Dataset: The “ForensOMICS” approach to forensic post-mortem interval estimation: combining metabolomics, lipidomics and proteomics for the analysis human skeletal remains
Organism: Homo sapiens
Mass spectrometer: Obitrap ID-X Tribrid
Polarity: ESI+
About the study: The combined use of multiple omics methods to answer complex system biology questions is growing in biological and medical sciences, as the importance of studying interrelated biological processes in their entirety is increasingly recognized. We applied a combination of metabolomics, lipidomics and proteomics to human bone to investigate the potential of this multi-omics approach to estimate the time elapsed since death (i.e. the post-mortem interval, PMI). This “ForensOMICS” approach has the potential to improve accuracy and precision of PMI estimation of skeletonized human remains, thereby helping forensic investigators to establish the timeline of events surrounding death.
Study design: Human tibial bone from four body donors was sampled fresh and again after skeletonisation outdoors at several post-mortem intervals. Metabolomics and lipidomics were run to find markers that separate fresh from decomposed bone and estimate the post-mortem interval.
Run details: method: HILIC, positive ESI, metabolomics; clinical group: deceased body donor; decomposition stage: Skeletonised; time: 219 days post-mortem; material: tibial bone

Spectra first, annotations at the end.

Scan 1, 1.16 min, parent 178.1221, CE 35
pico 178.1217 intens. 78 <precursor>
pico 151.9997 intens. 16
pico 135.1223 intens. 18
pico 119.0487 intens. 43 <C8H7O+>
pico 91.0538 intens. 100 <C7H7+>
pico 88.0211 intens. 31
pico 77.0277 intens. 18
pico 65.9466 intens. 21
pico 58.0649 intens. 34 <C3H8N+>
Scan 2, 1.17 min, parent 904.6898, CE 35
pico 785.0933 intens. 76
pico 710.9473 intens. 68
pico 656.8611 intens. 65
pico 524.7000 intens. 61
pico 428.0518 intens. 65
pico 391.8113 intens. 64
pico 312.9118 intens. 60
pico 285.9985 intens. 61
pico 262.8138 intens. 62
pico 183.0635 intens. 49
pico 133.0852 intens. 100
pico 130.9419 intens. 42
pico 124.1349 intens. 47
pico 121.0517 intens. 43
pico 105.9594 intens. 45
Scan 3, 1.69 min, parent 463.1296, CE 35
pico 371.1008 intens. 6
pico 359.0281 intens. 10 <C17H9F2N2O3S+>
pico 355.0689 intens. 25 <C19H13F2N2OS+>
pico 322.0762 intens. 4
pico 299.0606 intens. 100 <C16H9F2N2O2+>
pico 297.0812 intens. 12
pico 285.0089 intens. 20
pico 283.0292 intens. 13
pico 281.0499 intens. 25 <C16H7F2N2O+>
pico 266.9970 intens. 5
pico 227.0212 intens. 8
pico 225.0420 intens. 67
pico 223.0627 intens. 62
pico 171.1376 intens. 4
pico 167.0546 intens. 11
pico 149.0442 intens. 9
pico 91.0568 intens. 16 <C4H11S+>
pico 89.0593 intens. 7
pico 87.0435 intens. 8
pico 85.1007 intens. 8
pico 73.0464 intens. 15
pico 71.0851 intens. 12
Scan 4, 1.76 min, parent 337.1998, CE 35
pico 320.3029 intens. 18
pico 171.1009 intens. 32 <C9H15O3+>
pico 162.1145 intens. 16
pico 153.0903 intens. 19 <C9H13O2+>
pico 152.0991 intens. 49
pico 151.0958 intens. 100 <C6H15O4+>
pico 149.0955 intens. 94 <C10H13O+>
pico 133.1006 intens. 51 <C10H13+>
pico 133.0855 intens. 27
pico 121.1004 intens. 26 <C9H13+>
pico 111.0799 intens. 40 <C7H11O+>
pico 109.1006 intens. 37 <C8H13+>
pico 95.0850 intens. 42 <C7H11+>
pico 93.0694 intens. 23 <C7H9+>
pico 90.0625 intens. 24
pico 89.0592 intens. 83
pico 83.0852 intens. 32 <C6H11+>
pico 81.0694 intens. 73 <C6H9+>
pico 79.0539 intens. 21 <C6H7+>
pico 71.0853 intens. 29 <C5H11+>
pico 69.0695 intens. 41 <C5H9+>
pico 67.0539 intens. 32 <C5H7+>
Scan 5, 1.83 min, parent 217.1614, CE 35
pico 217.1612 intens. 100 <precursor>
pico 145.9557 intens. 8
pico 111.1164 intens. 14 <C8H15+>
pico 105.0363 intens. 12 <C4H9OS+>
pico 97.1007 intens. 29 <C7H13+>
pico 95.0852 intens. 9 <C7H11+>
pico 91.0207 intens. 23 <C3H7OS+>
pico 85.1008 intens. 13 <C6H13+>
pico 83.9781 intens. 7
pico 83.0850 intens. 20 <C6H11+>
pico 77.0051 intens. 58 <C2H5OS+>
pico 73.9334 intens. 7
pico 73.0103 intens. 11 <C3H5S+>
pico 71.0851 intens. 23 <C5H11+>
pico 69.0694 intens. 47 <C5H9+>
pico 62.9895 intens. 42 <CH3OS+>
pico 58.9947 intens. 9 <C2H3S+>
pico 57.0695 intens. 33 <C4H9+>
pico 55.0539 intens. 53 <C4H7+>
Scan 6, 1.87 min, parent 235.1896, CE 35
pico 212.8924 intens. 3
pico 179.1630 intens. 3
pico 155.8048 intens. 3
pico 129.0903 intens. 3
pico 101.0592 intens. 100 <C5H9O2+>
pico 89.0592 intens. 18 <C4H9O2+>
pico 85.1008 intens. 11 <C6H13+>
pico 69.0696 intens. 3
pico 59.0488 intens. 13 <C3H7O+>
pico 57.0696 intens. 6 <C4H9+>
Scan 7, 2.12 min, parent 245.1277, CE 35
pico 245.1277 intens. 100 <precursor>
pico 227.1827 intens. 2
pico 227.1172 intens. 24 <C14H15N2O+>
pico 212.0934 intens. 1
pico 201.1378 intens. 6 <C13H17N2+>
pico 200.1301 intens. 12 <C13H16N2+•>
pico 199.1223 intens. 35 <C13H15N2+>
pico 186.1144 intens. 15 <C12H14N2+•>
pico 185.1066 intens. 10 <C12H13N2+>
pico 184.0988 intens. 2
pico 181.1777 intens. 1
pico 172.0991 intens. 1
pico 171.0908 intens. 5 <C11H11N2+>
pico 170.0829 intens. 1
pico 118.1333 intens. 1
pico 84.0065 intens. 1
pico 81.0693 intens. 1
Scan 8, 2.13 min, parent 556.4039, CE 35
pico 221.1380 intens. 12 <C10H21O5+>
pico 177.1113 intens. 28 <C8H17O4+>
pico 176.0329 intens. 9 <C9H6NO3+>
pico 147.0646 intens. 11 <C6H11O4+>
pico 133.0853 intens. 53 <C6H13O3+>
pico 111.1165 intens. 9 <C8H15+>
pico 103.0385 intens. 71 <C4H7O3+>
pico 94.9971 intens. 8 <CH3O5+>
pico 89.0592 intens. 100 <C4H9O2+>
pico 87.0436 intens. 35 <C4H7O2+>
pico 83.0856 intens. 10 <C6H11+>
pico 73.0645 intens. 18 <C4H9O+>
pico 73.0281 intens. 12 <C3H5O2+>
Scan 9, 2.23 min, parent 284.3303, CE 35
pico 284.3301 intens. 100 <precursor>
pico 211.9973 intens. 2
pico 184.9917 intens. 2
pico 128.0702 intens. 2
pico 89.0592 intens. 2
pico 71.0849 intens. 2 <C5H11+>
pico 60.0804 intens. 13 <C3H10N+>
pico 57.0695 intens. 2 <C4H9+>
Scan 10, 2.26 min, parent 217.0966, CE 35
pico 217.0965 intens. 13 <precursor>
pico 199.0859 intens. 58 <C12H11N2O+>
pico 173.0800 intens. 7
pico 171.0911 intens. 100 <C11H11N2+>
pico 155.0695 intens. 9
pico 143.0597 intens. 6 <C9H7N2+>
pico 126.0960 intens. 4
pico 111.0438 intens. 5 <C6H7O2+>
pico 55.0540 intens. 4 <C4H7+>
Scan 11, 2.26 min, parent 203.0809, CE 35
pico 203.0809 intens. 100 <precursor>
pico 160.0748 intens. 5 <C10H10NO+>
pico 157.0755 intens. 6 <C10H9N2+>
pico 143.0267 intens. 5
pico 134.0596 intens. 23 <C8H8NO+>
pico 121.1577 intens. 4
pico 107.0487 intens. 32 <C7H7O+>
pico 106.0647 intens. 7 <C7H8N+>
Scan 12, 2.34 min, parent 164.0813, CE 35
pico 164.0813 intens. 100 <precursor>
pico 146.0706 intens. 18 <C8H8N3+>
pico 136.0863 intens. 10 <C7H10N3+>
pico 108.0552 intens. 20 <C5H6N3+>
pico 96.0552 intens. 22 <C4H6N3+>
pico 93.0772 intens. 3
pico 69.0332 intens. 16 <C4H5O+>
pico 56.0562 intens. 3
Scan 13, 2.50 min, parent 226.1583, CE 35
pico 226.1583 intens. 100 <precursor>
pico 209.8913 intens. 5
pico 208.0962 intens. 14
pico 204.1856 intens. 5
pico 177.0304 intens. 5
pico 170.0957 intens. 15 <C12H12N+>
pico 156.0800 intens. 65 <C11H10N+>
pico 138.0175 intens. 6
pico 134.0958 intens. 6 <C9H12N+>
pico 109.1060 intens. 5
pico 87.0993 intens. 4
Scan 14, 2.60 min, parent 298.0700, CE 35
pico 298.0698 intens. 7 <precursor>
pico 280.0594 intens. 100 <C16H10NO4+>
pico 262.0488 intens. 4
pico 234.0541 intens. 7 <C15H8NO2+>
pico 181.0638 intens. 2
pico 149.0464 intens. 5
pico 148.0385 intens. 4 <C8H6NO2+>
pico 103.0382 intens. 2
pico 87.0435 intens. 5
pico 70.0647 intens. 2
Scan 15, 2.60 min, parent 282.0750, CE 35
pico 282.0752 intens. 100 <precursor>
pico 264.0879 intens. 2
pico 264.0647 intens. 76 <C16H10NO3+>
pico 254.0805 intens. 13 <C15H12NO3+>
pico 236.0700 intens. 9 <C15H10NO2+>
pico 226.0855 intens. 2
pico 208.0750 intens. 12 <C14H10NO+>
pico 180.0801 intens. 3 <C13H10N+>
pico 151.0385 intens. 2
pico 148.0387 intens. 67 <C8H6NO2+>
pico 135.0435 intens. 9 <C8H7O2+>
pico 133.0279 intens. 2
pico 132.0440 intens. 5 <C8H6NO+>
pico 120.0438 intens. 3
pico 107.0487 intens. 3 <C7H7O+>
pico 105.0330 intens. 3
pico 98.0596 intens. 2
pico 79.0539 intens. 3
pico 77.0381 intens. 3
pico 70.0647 intens. 2
Scan 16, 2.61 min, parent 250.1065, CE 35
pico 250.1059 intens. 7 <precursor>
pico 232.0960 intens. 79 <C13H14NO3+>
pico 204.1012 intens. 23 <C12H14NO2+>
pico 188.0699 intens. 100 <C11H10NO2+>
pico 183.1844 intens. 4
pico 176.0700 intens. 15 <C10H10NO2+>
pico 169.8635 intens. 3
pico 162.0544 intens. 55 <C9H8NO2+>
pico 160.1510 intens. 4
pico 160.0750 intens. 8 <C10H10NO+>
pico 150.0544 intens. 9 <C8H8NO2+>
pico 100.0718 intens. 3
pico 81.9978 intens. 3
pico 70.0649 intens. 5 <C4H8N+>
Scan 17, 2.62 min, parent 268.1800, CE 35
pico 268.1801 intens. 100 <precursor>
pico 243.9946 intens. 1
pico 223.1223 intens. 63 <C15H15N2+>
pico 208.0985 intens. 4
pico 174.0544 intens. 2
pico 161.1068 intens. 15 <C10H13N2+>
pico 128.0702 intens. 4
pico 126.0545 intens. 2
pico 120.0802 intens. 1
pico 118.0647 intens. 14 <C8H8N+>
pico 116.0490 intens. 2
pico 109.0646 intens. 2
pico 107.0725 intens. 3
pico 106.0647 intens. 33 <C7H8N+>
pico 98.0596 intens. 2
pico 91.0539 intens. 5 <C7H7+>
pico 84.0805 intens. 1
pico 70.0649 intens. 8 <C4H8N+>
pico 57.0732 intens. 1
Scan 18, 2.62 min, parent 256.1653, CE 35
pico 256.1687 intens. 2
pico 239.1481 intens. 42
pico 195.1219 intens. 4
pico 177.1113 intens. 8
pico 151.0958 intens. 4
pico 133.0853 intens. 53
pico 130.0858 intens. 2
pico 98.0596 intens. 6 <C5H8NO+>
pico 89.0592 intens. 100
pico 70.0647 intens. 4
Scan 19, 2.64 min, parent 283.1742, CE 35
pico 265.0681 intens. 7
pico 177.1113 intens. 5 <C8H17O4+>
pico 133.0854 intens. 37 <C6H13O3+>
pico 130.0855 intens. 2
pico 89.0593 intens. 100 <C4H9O2+>
pico 87.0437 intens. 3 <C4H7O2+>
Scan 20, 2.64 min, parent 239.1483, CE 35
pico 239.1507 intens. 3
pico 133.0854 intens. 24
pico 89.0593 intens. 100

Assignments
1 (178.1221): Composition C11H16NO+; not identified further.
Candidates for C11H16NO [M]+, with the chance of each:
  trimethyl(phenacyl)azanium, C[N+](C)(C)CC(=O)c1ccccc1: 31%
  not listed: 69%
2 (904.6898): Not annotated.
3 (463.1296): C23H25F3N2O5S, [M+H-2H2O]+, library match (level 2). SMILES CC1CN(c2ccc(OC(F)(F)F)cc2)CC(C)N1S(=O)(=O)c1cccc2c1CC(C(=O)O)C2
4 (337.1998): Ion C19H29O5+, likely [M+H]+ of C19H28O5; structure open.
Candidates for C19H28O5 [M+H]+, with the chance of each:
  COC(=O)CC1CCC2(CC1)OOC1(O2)C2CC3CC(C2)CC1C3: 11%
  not listed: 89%
5 (217.1614): Ion C12H25OS+, likely [M+H]+ of C12H24OS; structure open.
Candidates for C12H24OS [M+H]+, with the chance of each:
  CCCCCCCCCCCC=S=O (in silico): 10%
  not listed: 90%
6 (235.1896): Ion C12H27O4+, likely [M+H]+ of C12H26O4; structure open.
7 (245.1277): Ion C14H17N2O2+, likely [M+H]+ of C14H16N2O2; structure open.
8 (556.4039): Tentative composition C27H58NO10+.
Candidates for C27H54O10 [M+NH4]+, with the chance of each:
  CCCCCCCCCCCOCCOCCOCCOCCOCCOCCOCCOCC(=O)O: 41%
  not listed: 59%
9 (284.3303): Ion C19H42N+, likely [M]+ of C19H42N; structure open. Class: Organonitrogen compounds.
Candidates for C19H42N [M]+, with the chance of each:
  cetrimonium, CCCCCCCCCCCCCCCC[N+](C)(C)C: 17%
  not listed: 83%
10 (217.0966): Ion C12H13N2O2+, likely [M+H]+ of C12H12N2O2; structure open. Class: Diazanaphthalenes.
Candidates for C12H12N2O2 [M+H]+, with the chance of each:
  3-(4-methylquinazolin-2-yl)propanoic acid, Cc1nc(CCC(=O)O)nc2ccccc12: 16%
  not listed: 84%
11 (203.0809): Ion C11H11N2O2+, likely [M+H]+ of C11H10N2O2; structure open.
Candidates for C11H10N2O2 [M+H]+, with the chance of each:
  4-[(4-hydroxyphenyl)methylidene]-2-methyl-1H-imidazol-5-one, CC1=NC(=Cc2ccc(O)cc2)C(=O)N1: 48%
  5-(4-hydroxyphenyl)-2-methyl-1H-pyrimidin-6-one, Cc1ncc(-c2ccc(O)cc2)c(=O)[nH]1: 5%
  not listed: 47%
12 (164.0813): Composition C8H10N3O+; not identified further.
Candidates, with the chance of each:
  4-(pyrimidin-2-ylamino)butanoic acid, O=C(O)CCCNc1ncccn1 as [M+H-H2O]+: 30%
  1-pyrimidin-2-ylpyrrolidin-2-one, O=C1CCCN1c1ncccn1 as [M+H]+: 15%
  not listed: 55%
13 (226.1583): Composition C16H20N+; not identified further.
14 (298.0700): Ion C16H12NO5+, likely [M+H]+ of C16H11NO5; structure open.
15 (282.0750): Ion C16H12NO4+, likely [M+H]+ of C16H11NO4; structure open.
16 (250.1065): Ion C13H16NO4+, likely [M+H]+ of C13H15NO4; structure open.
Candidates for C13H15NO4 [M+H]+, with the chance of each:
  5-(3-oxo-4H-1,4-benzoxazin-6-yl)pentanoic acid, O=C(O)CCCCc1ccc2c(c1)NC(=O)CO2: 37%
  5-(3-methyl-2-oxo-1,3-benzoxazol-5-yl)pentanoic acid, Cn1c(=O)oc2ccc(CCCCC(=O)O)cc21: 6%
  5-(3-methyl-2-oxo-1,3-benzoxazol-6-yl)pentanoic acid, Cn1c(=O)oc2cc(CCCCC(=O)O)ccc21: 4%
  not listed: 53%
17 (268.1800): Ion C17H22N3+, likely [M+H]+ of C17H21N3; structure open. Class: Benzene and substituted derivatives.
18 (256.1653): Composition C12H22N3O3+; not identified further. This ion alone may not settle the call.
19 (283.1742): [M+H]+ of Hexaethylene glycol (C12H26O7); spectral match. OCCOCCOCCOCCOCCOCCO
20 (239.1483): No confident match or formula.
